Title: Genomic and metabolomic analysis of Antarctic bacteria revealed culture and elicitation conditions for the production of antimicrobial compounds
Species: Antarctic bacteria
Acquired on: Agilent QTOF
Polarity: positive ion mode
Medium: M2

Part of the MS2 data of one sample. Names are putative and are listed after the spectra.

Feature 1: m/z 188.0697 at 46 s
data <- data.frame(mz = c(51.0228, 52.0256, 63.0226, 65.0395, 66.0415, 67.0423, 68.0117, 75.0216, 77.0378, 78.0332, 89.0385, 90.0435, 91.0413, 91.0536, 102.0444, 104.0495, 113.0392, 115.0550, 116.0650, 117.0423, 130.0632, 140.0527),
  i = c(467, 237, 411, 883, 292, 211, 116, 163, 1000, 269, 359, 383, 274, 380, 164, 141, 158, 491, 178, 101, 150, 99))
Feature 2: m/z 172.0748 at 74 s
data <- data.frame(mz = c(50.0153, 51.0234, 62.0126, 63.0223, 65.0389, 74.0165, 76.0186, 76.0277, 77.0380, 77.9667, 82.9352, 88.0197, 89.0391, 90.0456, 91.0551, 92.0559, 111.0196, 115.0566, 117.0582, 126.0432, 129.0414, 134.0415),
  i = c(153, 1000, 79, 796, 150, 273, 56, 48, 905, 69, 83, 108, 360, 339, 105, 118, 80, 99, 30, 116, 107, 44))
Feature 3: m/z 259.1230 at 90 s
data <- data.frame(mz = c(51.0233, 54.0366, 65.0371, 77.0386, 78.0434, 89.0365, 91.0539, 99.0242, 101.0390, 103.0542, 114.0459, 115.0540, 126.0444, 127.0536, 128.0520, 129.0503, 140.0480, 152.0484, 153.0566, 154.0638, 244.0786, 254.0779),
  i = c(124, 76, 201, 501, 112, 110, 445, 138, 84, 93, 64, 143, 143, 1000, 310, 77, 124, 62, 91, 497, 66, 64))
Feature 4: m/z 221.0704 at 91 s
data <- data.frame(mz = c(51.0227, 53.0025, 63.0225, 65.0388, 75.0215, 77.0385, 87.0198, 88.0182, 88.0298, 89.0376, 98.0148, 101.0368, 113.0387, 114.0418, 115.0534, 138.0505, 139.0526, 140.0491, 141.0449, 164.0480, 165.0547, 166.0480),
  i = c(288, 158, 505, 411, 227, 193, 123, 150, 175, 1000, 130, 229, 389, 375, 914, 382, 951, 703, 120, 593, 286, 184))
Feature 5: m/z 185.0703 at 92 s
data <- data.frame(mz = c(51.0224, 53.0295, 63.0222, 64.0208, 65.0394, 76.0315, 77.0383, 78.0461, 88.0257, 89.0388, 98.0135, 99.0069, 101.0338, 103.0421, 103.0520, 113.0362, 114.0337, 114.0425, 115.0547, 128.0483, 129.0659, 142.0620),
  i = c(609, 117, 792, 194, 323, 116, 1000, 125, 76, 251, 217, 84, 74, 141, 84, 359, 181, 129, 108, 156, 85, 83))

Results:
1 (188.0697): The ion is C11H10NO2+.
Peak assignments: 130.0632: C9H8N+ (C2H2O2 lost); 115.0550: C9H7+ (C2H3NO2 lost); 113.0392: C9H5+ (C2H5NO2 lost); 104.0495: C7H6N+ (C4H4O2 lost); 91.0536: C7H7+ (C4H3NO2 lost); 89.0385: C7H5+ (C4H5NO2 lost); 78.0332: C5H4N+; 77.0378: C6H5+; 68.0117: C3H2NO+; 65.0395: C5H5+; 63.0226: C5H3+; 51.0228: C4H3+
2 (172.0748): Ion formula probably C11H10NO+. (p = 0.53).
Peak assignments: 91.0551: C7H7+ (C4H3NO lost); 89.0391: C7H5+ (C4H5NO lost); 77.0380: C6H5+ (C5H5NO lost); 65.0389: C5H5+; 63.0223: C5H3+; 51.0234: C4H3+
3 (259.1230): Ion C18H15N2+, likely [M+H]+ of C18H14N2; structure open.
Peak assignments: 154.0638: C11H8N+; 152.0484: C11H6N+; 140.0480: C10H6N+; 127.0536: C10H7+; 115.0540: C9H7+; 103.0542: C8H7+; 101.0390: C8H5+; 91.0539: C7H7+; 77.0386: C6H5+; 65.0371: C5H5+; 51.0233: C4H3+
Structure candidates for C18H14N2 [M+H]+, most likely first: 0.09 1-benzyl-9H-pyrido[3,4-b]indole, c1ccc(Cc2nccc3c2[nH]c2ccccc23)cc1; 0.04 Marinoquinoline C, c1ccc(Cc2nc3ccccc3c3cc[nH]c23)cc1; 0.87 other
4 (221.0704): Ion C14H9N2O+, likely [M+H]+ of C14H8N2O; structure open. (p = 0.92).
Peak assignments: 141.0449: C9H5N2+ (C5H4O lost); 140.0491: C10H6N+ (C4H3NO lost); 139.0526: C11H7+ (C3H2N2O lost); 113.0387: C9H5+; 101.0368: C8H5+; 89.0376: C7H5+; 77.0385: C6H5+; 63.0225: C5H3+; 53.0025: C3HO+; 51.0227: C4H3+
Structure candidates for C14H8N2O [M+H]+, most likely first: 0.19 Canthin-6-one, O=c1ccc2nccc3c4ccccc4n1c23; 0.05 1,9-Pyrazoloanthrone, O=C1c2ccccc2-c2n[nH]c3cccc1c23; 0.04 pyrrolo[1,2-a]perimidin-10-one, O=C1C=CC2=Nc3cccc4cccc(c34)N12; 0.72 other
5 (185.0703): Ion C11H9N2O+, likely [M+H]+ of C11H8N2O; structure open.
Peak assignments: 128.0483: C9H6N+ (C2H3NO lost); 115.0547: C9H7+ (C2H2N2O lost); 89.0388: C7H5+ (C4H4N2O lost); 77.0383: C6H5+; 65.0394: C5H5+; 63.0222: C5H3+; 51.0224: C4H3+
